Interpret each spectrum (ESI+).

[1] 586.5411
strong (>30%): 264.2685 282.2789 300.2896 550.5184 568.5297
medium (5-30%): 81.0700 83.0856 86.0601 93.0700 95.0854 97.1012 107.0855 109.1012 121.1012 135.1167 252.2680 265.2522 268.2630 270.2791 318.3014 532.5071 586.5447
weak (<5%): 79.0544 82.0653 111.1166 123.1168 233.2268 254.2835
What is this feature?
[M+H]+ of Cer 35:0;O4, C35H71NO5. Estimated probability 0.92. It comes off at 10.2 min.
Peaks: 79.0544 C6H7+ | 81.0700 C6H9+ | 83.0856 C6H11+ | 86.0601 C4H8NO+ | 93.0700 C7H9+ | 95.0854 C7H11+ | 97.1012 C7H13+ | 107.0855 C8H11+ | 109.1012 C8H13+ | 111.1166 C8H15+ | 123.1168 C9H15+ | 135.1167 C10H15+ | 252.2680 C17H34N+ | 254.2835 C17H36N+ | 264.2685 C18H34N+ | 265.2522 C18H33O+ | 268.2630 C17H34NO+ | 270.2791 C17H36NO+ | 282.2789 C18H36NO+ | 300.2896 C18H38NO2+ | 532.5071 C35H66NO2+ loss of 3 H2O | 550.5184 C35H68NO3+ loss of 2 H2O | 568.5297 C35H70NO4+ loss of H2O | 586.5447 C35H72NO5+ (precursor)

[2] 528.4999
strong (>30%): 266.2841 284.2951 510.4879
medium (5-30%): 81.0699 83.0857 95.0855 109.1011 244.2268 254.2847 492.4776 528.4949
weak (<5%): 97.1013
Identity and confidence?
C32H66NO4+; most likely C32H65NO4 as [M+H]+. No structure assigned. Estimated probability 1.00. It comes off at 10.3 min.
Peaks: 81.0699 C6H9+ | 83.0857 C6H11+ | 95.0855 C7H11+ | 97.1013 C7H13+ | 109.1011 C8H13+ | 244.2268 C14H30NO2+ | 254.2847 C17H36N+ | 266.2841 C18H36N+ | 284.2951 C18H38NO+ | 492.4776 C32H62NO2+ loss of 2 H2O | 510.4879 C32H64NO3+ loss of H2O | 528.4949 C32H66NO4+ (precursor)

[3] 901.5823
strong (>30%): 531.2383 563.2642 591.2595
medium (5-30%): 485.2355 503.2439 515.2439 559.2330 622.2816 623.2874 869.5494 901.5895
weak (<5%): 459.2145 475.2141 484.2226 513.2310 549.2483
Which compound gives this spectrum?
C56H77N4O6+; most likely C56H76N4O6 as [M+H]+. No structure assigned. Class: Tetrapyrroles and derivatives. Estimated probability 0.94. It comes off at 11.3 min.
Peaks: 485.2355 C34H31NO2+• | 531.2383 C33H31N4O3+ | 549.2483 C33H33N4O4+ | 559.2330 C34H31N4O4+ | 563.2642 C34H35N4O4+ | 591.2595 C35H35N4O5+ | 623.2874 C36H39N4O6+ | 901.5895 C56H77N4O6+ (precursor)

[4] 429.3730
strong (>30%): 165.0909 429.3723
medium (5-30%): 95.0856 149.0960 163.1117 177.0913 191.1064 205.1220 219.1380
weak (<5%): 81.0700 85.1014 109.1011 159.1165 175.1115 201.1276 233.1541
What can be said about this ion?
The ion is C29H49O2+. Class: Prenol lipids. Estimated probability 0.99. It comes off at 10.3 min.
Peaks: 81.0700 C6H9+ | 85.1014 C6H13+ | 95.0856 C7H11+ | 149.0960 C10H13O+ | 163.1117 C11H15O+ | 165.0909 C10H13O2+ | 175.1115 C12H15O+ | 177.0913 C11H13O2+ | 191.1064 C12H15O2+ | 205.1220 C13H17O2+ | 219.1380 C14H19O2+ | 233.1541 C15H21O2+ | 429.3723 C29H49O2+ (precursor)

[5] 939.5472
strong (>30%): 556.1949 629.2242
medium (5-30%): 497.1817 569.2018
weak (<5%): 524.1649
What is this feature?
Unassigned. It comes off at 9.5 min.

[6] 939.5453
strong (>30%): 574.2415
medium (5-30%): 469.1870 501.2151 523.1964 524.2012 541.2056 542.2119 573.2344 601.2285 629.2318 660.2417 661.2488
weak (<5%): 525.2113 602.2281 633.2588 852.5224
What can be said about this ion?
Unassigned. It comes off at 11.9 min.

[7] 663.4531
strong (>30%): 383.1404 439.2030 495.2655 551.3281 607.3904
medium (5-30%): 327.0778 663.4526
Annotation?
[M+H]+, C42H63O4P, CC(C)(C)c1ccc(OP(=O)(Oc2ccc(C(C)(C)C)cc2C(C)(C)C)Oc2ccc(C(C)(C)C)cc2C(C)(C)C)c(C(C)(C)C)c1, Tris(2,4-di-tert-butylphenyl)phosphate [level 2]. (Organic acids and derivatives > Organic phosphoric acids and derivatives). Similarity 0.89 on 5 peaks. It comes off at 11.8 min.
Peaks: 383.1404 C22H24O4P+ | 439.2030 C26H32O4P+ | 495.2655 C30H40O4P+ | 551.3281 C34H48O4P+ | 607.3904 C38H56O4P+ loss of C4H8 | 663.4526 C42H64O4P+ (precursor)

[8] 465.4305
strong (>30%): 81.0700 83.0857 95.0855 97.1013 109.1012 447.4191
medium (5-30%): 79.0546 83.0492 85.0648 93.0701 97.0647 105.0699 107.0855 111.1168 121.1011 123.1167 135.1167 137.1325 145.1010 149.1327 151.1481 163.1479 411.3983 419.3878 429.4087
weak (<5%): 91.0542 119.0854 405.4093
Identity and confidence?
The ion is C30H57O3+. Estimated probability 0.99. It comes off at 10.1 min.
Peaks: 79.0546 C6H7+ | 81.0700 C6H9+ | 83.0492 C5H7O+ | 83.0857 C6H11+ | 85.0648 C5H9O+ | 91.0542 C7H7+ | 93.0701 C7H9+ | 95.0855 C7H11+ | 97.0647 C6H9O+ | 97.1013 C7H13+ | 105.0699 C8H9+ | 107.0855 C8H11+ | 109.1012 C8H13+ | 111.1168 C8H15+ | 119.0854 C9H11+ | 123.1167 C9H15+ | 135.1167 C10H15+ | 137.1325 C10H17+ | 145.1010 C11H13+ | 149.1327 C11H17+ | 151.1481 C11H19+ | 163.1479 C12H19+ | 405.4093 C28H53O+ loss of C2H4O2 | 411.3983 C30H51+ loss of 3 H2O | 419.3878 C28H51O2+ loss of C2H6O | 429.4087 C30H53O+ loss of 2 H2O | 447.4191 C30H55O2+ loss of H2O

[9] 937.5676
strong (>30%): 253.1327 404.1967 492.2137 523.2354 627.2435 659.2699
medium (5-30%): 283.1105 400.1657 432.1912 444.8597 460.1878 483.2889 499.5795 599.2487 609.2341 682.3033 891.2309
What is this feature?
Unknown. It comes off at 11.4 min.

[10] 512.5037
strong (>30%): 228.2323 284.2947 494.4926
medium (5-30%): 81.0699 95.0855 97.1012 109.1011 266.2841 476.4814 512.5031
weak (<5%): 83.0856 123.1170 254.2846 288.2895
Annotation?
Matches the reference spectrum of Cer 32:0;O2: C32H65NO3, ion [M+H]+. Belongs to ceramide. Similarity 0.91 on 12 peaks. It comes off at 11.0 min.
Peaks: 95.0855 C7H11+ | 97.1012 C7H13+ | 109.1011 C8H13+ | 123.1170 C9H15+ | 228.2323 C14H30NO+ | 254.2846 C17H36N+ | 266.2841 C18H36N+ | 284.2947 C18H38NO+ | 476.4814 C32H62NO+ loss of 2 H2O | 494.4926 C32H64NO2+ loss of H2O | 512.5031 C32H66NO3+ (precursor)

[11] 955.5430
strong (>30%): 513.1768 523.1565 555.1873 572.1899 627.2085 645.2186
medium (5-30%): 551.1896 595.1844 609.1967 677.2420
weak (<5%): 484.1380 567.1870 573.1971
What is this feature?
Unknown. It comes off at 9.3 min.

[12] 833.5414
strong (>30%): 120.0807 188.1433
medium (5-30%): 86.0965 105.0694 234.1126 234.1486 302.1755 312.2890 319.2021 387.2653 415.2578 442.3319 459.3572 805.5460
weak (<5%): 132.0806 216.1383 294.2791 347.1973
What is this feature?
C48H73N4O8+; most likely C48H72N4O8 as [M+H]+. No structure assigned. Class: Peptidomimetics. Estimated probability 0.97. It comes off at 9.4 min.
Peaks: 86.0965 C5H12N+ | 105.0694 C8H9+ | 120.0807 C8H10N+ | 188.1433 C13H18N+ | 216.1383 C14H18NO+ | 234.1126 C13H16NO3+ | 234.1486 C14H20NO2+ | 302.1755 C18H24NO3+ | 312.2890 C19H38NO2+ | 319.2021 C18H27N2O3+ | 387.2653 C23H35N2O3+ | 415.2578 C24H35N2O4+ | 442.3319 C28H44NO3+ | 459.3572 C28H47N2O3+ | 805.5460 C47H73N4O7+ loss of CO

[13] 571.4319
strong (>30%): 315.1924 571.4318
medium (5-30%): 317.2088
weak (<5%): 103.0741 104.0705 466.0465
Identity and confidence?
No annotation. It comes off at 9.9 min.

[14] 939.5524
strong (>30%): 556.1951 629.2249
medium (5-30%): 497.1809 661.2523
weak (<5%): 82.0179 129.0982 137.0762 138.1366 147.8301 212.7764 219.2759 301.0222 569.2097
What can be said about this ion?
Not annotated. It comes off at 9.7 min.

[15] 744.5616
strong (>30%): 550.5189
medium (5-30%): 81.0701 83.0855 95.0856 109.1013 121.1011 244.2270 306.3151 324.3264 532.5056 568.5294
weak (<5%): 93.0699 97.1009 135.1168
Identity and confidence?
C41H78NO10+; most likely C41H77NO10 as [M+H]+. No structure assigned. Class: Sphingolipids. Estimated probability 0.94. It comes off at 9.5 min.
Ranked candidates for C41H77NO10 [M+H]+: CCCCCCCCCCCCC(O)C(=O)NC(COC1OC(C(=O)O)C(O)C(O)C1O)C(O)CCCCCCCCCC1CC1CCCCCC: 50% | none of these: 50%
Peaks: 81.0701 C6H9+ | 83.0855 C6H11+ | 95.0856 C7H11+ | 97.1009 C7H13+ | 109.1013 C8H13+ | 244.2270 C14H30NO2+ | 306.3151 C21H40N+ | 324.3264 C21H42NO+ | 550.5189 C35H68NO3+ | 568.5294 C35H70NO4+

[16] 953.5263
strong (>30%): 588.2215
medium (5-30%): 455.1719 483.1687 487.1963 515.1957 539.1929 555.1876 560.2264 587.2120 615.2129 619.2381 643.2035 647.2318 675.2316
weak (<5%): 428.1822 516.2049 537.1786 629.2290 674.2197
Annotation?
Unknown. It comes off at 11.0 min.

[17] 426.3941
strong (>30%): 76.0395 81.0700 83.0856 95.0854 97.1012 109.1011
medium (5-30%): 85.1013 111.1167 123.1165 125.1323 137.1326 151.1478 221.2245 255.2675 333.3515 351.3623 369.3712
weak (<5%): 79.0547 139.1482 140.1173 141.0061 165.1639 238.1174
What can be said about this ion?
C26H52NO3+; most likely C26H51NO3 as [M+H]+. No structure assigned. Estimated probability 0.98. It comes off at 9.6 min.
Peaks: 76.0395 C2H6NO2+ | 81.0700 C6H9+ | 83.0856 C6H11+ | 85.1013 C6H13+ | 95.0854 C7H11+ | 97.1012 C7H13+ | 109.1011 C8H13+ | 111.1167 C8H15+ | 123.1165 C9H15+ | 125.1323 C9H17+ | 137.1326 C10H17+ | 139.1482 C10H19+ | 151.1478 C11H19+ | 165.1639 C12H21+ | 255.2675 C17H35O+ | 333.3515 C24H45+ loss of C2H7NO3 | 351.3623 C24H47O+ loss of C2H5NO2 | 369.3712 C24H49O2+ loss of C2H3NO

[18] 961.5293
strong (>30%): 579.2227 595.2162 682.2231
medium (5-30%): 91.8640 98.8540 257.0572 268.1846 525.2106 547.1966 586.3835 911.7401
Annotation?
Not annotated. It comes off at 11.9 min.

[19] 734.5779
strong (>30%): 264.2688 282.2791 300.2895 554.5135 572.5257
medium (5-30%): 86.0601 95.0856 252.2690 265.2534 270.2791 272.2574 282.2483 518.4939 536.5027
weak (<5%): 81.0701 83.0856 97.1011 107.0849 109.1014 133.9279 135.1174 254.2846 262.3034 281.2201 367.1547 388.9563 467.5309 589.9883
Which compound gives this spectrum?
C40H80NO10+; most likely C40H79NO10 as [M+H]+. No structure assigned. Class: Sphingolipids. Estimated probability 0.99. It comes off at 9.3 min.
Peaks: 81.0701 C6H9+ | 86.0601 C4H8NO+ | 95.0856 C7H11+ | 97.1011 C7H13+ | 109.1014 C8H13+ | 252.2690 C17H34N+ | 254.2846 C17H36N+ | 264.2688 C18H34N+ | 265.2534 C18H33O+ | 270.2791 C17H36NO+ | 272.2574 C16H34NO2+ | 282.2791 C18H36NO+ | 300.2895 C18H38NO2+ | 536.5027 C34H66NO3+ | 554.5135 C34H68NO4+ | 572.5257 C34H70NO5+

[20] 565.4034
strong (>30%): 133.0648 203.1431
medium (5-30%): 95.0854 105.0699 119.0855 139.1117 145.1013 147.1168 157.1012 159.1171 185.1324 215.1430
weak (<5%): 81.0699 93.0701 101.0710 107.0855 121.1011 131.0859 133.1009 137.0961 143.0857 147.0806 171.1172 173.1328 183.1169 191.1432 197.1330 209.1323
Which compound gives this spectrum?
Level 2: Canthaxanthin (Euglenanone) | C40H52O2 | [M+H]+ | CC(C=CC=C(C)C=CC1=C(C)C(=O)CCC1(C)C)=CC=CC=C(C)C=CC=C(C)C=CC1=C(C)C(=O)CCC1(C)C. (Lipids and lipid-like molecules / Prenol lipids). It comes off at 10.1 min.
Peaks: 81.0699 C6H9+ | 93.0701 C7H9+ | 95.0854 C7H11+ | 105.0699 C8H9+ | 107.0855 C8H11+ | 119.0855 C9H11+ | 131.0859 C10H11+ | 133.0648 C9H9O+ | 133.1009 C10H13+ | 137.0961 C9H13O+ | 139.1117 C9H15O+ | 143.0857 C11H11+ | 145.1013 C11H13+ | 147.0806 C10H11O+ | 147.1168 C11H15+ | 157.1012 C12H13+ | 159.1171 C12H15+ | 171.1172 C13H15+ | 173.1328 C13H17+ | 183.1169 C14H15+ | 185.1324 C14H17+ | 191.1432 C13H19O+ | 197.1330 C15H17+ | 203.1431 C14H19O+ | 209.1323 C16H17+ | 215.1430 C15H19O+

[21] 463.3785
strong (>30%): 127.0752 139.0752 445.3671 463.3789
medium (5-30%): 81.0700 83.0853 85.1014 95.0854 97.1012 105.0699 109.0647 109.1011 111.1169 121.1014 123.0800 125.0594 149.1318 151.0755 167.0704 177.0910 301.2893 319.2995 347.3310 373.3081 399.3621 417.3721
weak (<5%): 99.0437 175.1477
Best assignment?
The ion is C29H51O4+. Estimated probability 0.99. It comes off at 9.4 min.
Peaks: 81.0700 C6H9+ | 83.0853 C6H11+ | 85.1014 C6H13+ | 95.0854 C7H11+ | 97.1012 C7H13+ | 99.0437 C5H7O2+ | 105.0699 C8H9+ | 109.0647 C7H9O+ | 109.1011 C8H13+ | 111.1169 C8H15+ | 123.0800 C8H11O+ | 125.0594 C7H9O2+ | 127.0752 C7H11O2+ | 139.0752 C8H11O2+ | 149.1318 C11H17+ | 151.0755 C9H11O2+ | 167.0704 C9H11O3+ | 175.1477 C13H19+ | 177.0910 C11H13O2+ | 301.2893 C22H37+ | 319.2995 C22H39O+ | 347.3310 C24H43O+ | 399.3621 C28H47O+ loss of CH2O2 + H2O | 417.3721 C28H49O2+ loss of CH2O2 | 445.3671 C29H49O3+ loss of H2O | 463.3789 C29H51O4+ (precursor)

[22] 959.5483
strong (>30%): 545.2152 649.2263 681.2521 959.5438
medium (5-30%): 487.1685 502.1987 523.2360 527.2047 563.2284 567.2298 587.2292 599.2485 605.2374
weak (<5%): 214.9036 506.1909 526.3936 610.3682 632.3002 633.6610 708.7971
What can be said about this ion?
No confident match or formula. It comes off at 10.9 min.

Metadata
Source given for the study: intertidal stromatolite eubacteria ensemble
Acquired on: Q Exactive
Preparation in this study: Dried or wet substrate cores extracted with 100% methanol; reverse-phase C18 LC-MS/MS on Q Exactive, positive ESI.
This injection: core depth: middle; time: day 2; extract: methanol (100%); material: stromatolite substrate core; setting: Middle of pool; method: C18 reverse phase, positive ESI, Q Exactive
Study: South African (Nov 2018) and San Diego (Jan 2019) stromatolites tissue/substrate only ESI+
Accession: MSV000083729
